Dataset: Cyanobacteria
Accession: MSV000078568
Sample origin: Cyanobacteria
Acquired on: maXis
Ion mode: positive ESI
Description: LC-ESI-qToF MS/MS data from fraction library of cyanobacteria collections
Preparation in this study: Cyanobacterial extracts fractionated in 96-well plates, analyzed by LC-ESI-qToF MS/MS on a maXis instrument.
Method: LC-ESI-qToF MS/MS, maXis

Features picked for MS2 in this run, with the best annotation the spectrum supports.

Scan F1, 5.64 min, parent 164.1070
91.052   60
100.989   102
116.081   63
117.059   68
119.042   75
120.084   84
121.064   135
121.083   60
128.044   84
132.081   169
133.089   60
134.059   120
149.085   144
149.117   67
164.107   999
The ion is C10H14NO+.
Peak assignments: 164.107: C10H14NO+ (precursor); 134.059: C8H8NO+ (loss of C2H6); 132.081: C9H10N+ (loss of CH4O); 121.064: C8H9O+ (loss of C2H5N); 91.052: C7H7+ (loss of C3H7NO)

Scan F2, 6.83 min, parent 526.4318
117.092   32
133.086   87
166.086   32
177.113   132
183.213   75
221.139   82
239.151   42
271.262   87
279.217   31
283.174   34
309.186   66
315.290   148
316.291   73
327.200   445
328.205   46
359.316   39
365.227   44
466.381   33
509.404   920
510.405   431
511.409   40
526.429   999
The ion is C27H60NO8+. Class: Organooxygen compounds.
Peak assignments: 526.429: C27H60NO8+ (precursor); 509.404: C27H57O8+ (loss of NH3); 327.200: C14H31O8+ (loss of C13H29N); 271.262: C17H35O2+; 183.213: C13H27+

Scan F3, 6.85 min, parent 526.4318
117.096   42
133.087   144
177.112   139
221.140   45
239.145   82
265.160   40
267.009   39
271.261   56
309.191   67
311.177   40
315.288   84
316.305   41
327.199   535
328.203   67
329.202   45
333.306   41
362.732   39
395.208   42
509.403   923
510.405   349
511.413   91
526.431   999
The ion is C27H60NO8+. Class: Organooxygen compounds.
Peak assignments: 526.431: C27H60NO8+ (precursor); 509.403: C27H57O8+ (loss of NH3); 327.199: C14H31O8+ (loss of C13H29N); 271.261: C17H35O2+
